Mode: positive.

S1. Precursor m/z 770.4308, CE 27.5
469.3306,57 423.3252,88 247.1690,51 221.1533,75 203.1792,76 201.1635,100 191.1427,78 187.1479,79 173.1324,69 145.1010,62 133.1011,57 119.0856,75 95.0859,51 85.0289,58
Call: Likely formula C39H60O14 ([M+NH4]+, ion C39H64NO14+). Estimated probability 0.93.
Annotated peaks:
- 85.0289: C4H5O2+
- 95.0859: C7H11+
- 119.0856: C9H11+
- 133.1011: C10H13+
- 145.1010: C11H13+
- 173.1324: C13H17+
- 187.1479: C14H19+
- 191.1427: C13H19O+
- 201.1635: C15H21+
- 203.1792: C15H23+
- 221.1533: C14H21O2+
- 247.1690: C16H23O2+
- 423.3252: C29H43O2+
- 469.3306: C30H45O4+

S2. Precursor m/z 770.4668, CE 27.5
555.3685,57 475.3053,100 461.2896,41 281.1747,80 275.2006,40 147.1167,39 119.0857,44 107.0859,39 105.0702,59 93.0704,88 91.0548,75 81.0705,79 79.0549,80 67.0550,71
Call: Formula C40H64O13 ([M+NH4]+), rings plus double bonds: 9. No structure assigned.
Annotated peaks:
- 67.0550: C5H7+
- 79.0549: C6H7+
- 81.0705: C6H9+
- 91.0548: C7H7+
- 93.0704: C7H9+
- 105.0702: C8H9+
- 107.0859: C8H11+
- 119.0857: C9H11+
- 147.1167: C11H15+
- 275.2006: C18H27O2+
- 281.1747: C16H25O4+
- 461.2896: C27H41O6+
- 475.3053: C28H43O6+

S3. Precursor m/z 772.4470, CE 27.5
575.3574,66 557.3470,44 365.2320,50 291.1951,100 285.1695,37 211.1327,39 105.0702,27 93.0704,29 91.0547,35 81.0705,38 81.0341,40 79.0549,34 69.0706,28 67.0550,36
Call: Likely formula C39H62O14 ([M+NH4]+, ion C39H66NO14+). Estimated probability 0.94.
Annotated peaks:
- 67.0550: C5H7+
- 69.0706: C5H9+
- 79.0549: C6H7+
- 81.0341: C5H5O+
- 81.0705: C6H9+
- 91.0547: C7H7+
- 93.0704: C7H9+
- 105.0702: C8H9+
- 211.1327: C12H19O3+
- 285.1695: C15H25O5+
- 291.1951: C18H27O3+
- 365.2320: C21H33O5+
- 575.3574: C33H51O8+

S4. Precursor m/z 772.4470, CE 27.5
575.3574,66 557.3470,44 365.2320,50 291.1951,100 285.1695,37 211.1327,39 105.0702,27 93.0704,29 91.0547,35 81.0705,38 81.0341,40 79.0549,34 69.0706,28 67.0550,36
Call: Likely formula C39H62O14 ([M+NH4]+, ion C39H66NO14+). Estimated probability 0.94.
Annotated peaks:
- 67.0550: C5H7+
- 69.0706: C5H9+
- 79.0549: C6H7+
- 81.0341: C5H5O+
- 81.0705: C6H9+
- 91.0547: C7H7+
- 93.0704: C7H9+
- 105.0702: C8H9+
- 211.1327: C12H19O3+
- 285.1695: C15H25O5+
- 291.1951: C18H27O3+
- 365.2320: C21H33O5+
- 575.3574: C33H51O8+

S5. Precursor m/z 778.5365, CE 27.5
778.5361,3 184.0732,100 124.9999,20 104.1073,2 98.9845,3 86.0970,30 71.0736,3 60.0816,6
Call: Level 3: PC 36:6 | C44H76NO8P | [M+H]+.
Annotated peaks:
- 60.0816: C3H10N+
- 86.0970: C5H12N+
- 124.9999: C2H6O4P+
- 184.0732: C5H15NO4P+
- 778.5361: precursor

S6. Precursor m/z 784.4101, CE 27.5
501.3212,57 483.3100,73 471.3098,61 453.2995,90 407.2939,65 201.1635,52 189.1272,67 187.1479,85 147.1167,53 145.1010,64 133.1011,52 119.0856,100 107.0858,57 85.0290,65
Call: Likely formula C39H58O15 ([M+NH4]+, ion C39H62NO15+). Estimated probability 0.99.
Annotated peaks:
- 85.0290: C4H5O2+
- 107.0858: C8H11+
- 119.0856: C9H11+
- 133.1011: C10H13+
- 145.1010: C11H13+
- 147.1167: C11H15+
- 187.1479: C14H19+
- 189.1272: C13H17O+
- 201.1635: C15H21+
- 407.2939: C28H39O2+
- 453.2995: C29H41O4+
- 471.3098: C29H43O5+
- 483.3100: C30H43O5+
- 501.3212: C30H45O6+

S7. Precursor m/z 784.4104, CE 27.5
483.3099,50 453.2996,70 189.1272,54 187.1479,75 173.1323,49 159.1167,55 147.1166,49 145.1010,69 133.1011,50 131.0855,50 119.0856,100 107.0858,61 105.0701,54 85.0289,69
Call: Likely formula C39H58O15 ([M+NH4]+, ion C39H62NO15+). Estimated probability 0.99.
Annotated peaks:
- 85.0289: C4H5O2+
- 105.0701: C8H9+
- 107.0858: C8H11+
- 119.0856: C9H11+
- 131.0855: C10H11+
- 133.1011: C10H13+
- 145.1010: C11H13+
- 147.1166: C11H15+
- 159.1167: C12H15+
- 173.1323: C13H17+
- 187.1479: C14H19+
- 189.1272: C13H17O+
- 453.2996: C29H41O4+
- 483.3099: C30H43O5+

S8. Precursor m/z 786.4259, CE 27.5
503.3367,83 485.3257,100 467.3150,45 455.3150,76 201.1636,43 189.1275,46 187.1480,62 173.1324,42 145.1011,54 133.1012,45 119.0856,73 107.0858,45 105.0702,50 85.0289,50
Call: Level 3: related to the [M+NH4]+ ion of 6-O-Hexopyranosyl-1-O-(3,19,23-trihydroxy-23,28-dioxoolean-12-en-28-yl)hexopyranose, CC1(C)CCC2(C(=O)OC3OC(COC4OC(CO)C(O)C(O)C4O)C(O)C(O)C3O)CCC3(C)C(=CCC4C5(C)CCC(O)C(C)(C(=O)O)C5CCC43C)C2C1O, with -C3H6O (-58.0419 Da). (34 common, 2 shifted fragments) That gives C39H60O15 ([M+NH4]+). The scaffold is a hypothesis.
Annotated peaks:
- 85.0289: C4H5O2+
- 105.0702: C8H9+
- 107.0858: C8H11+
- 119.0856: C9H11+
- 133.1012: C10H13+
- 145.1011: C11H13+
- 173.1324: C13H17+
- 187.1480: C14H19+
- 189.1275: C13H17O+
- 201.1636: C15H21+
- 467.3150: C30H43O4+
- 485.3257: C30H45O5+
- 503.3367: C30H47O6+
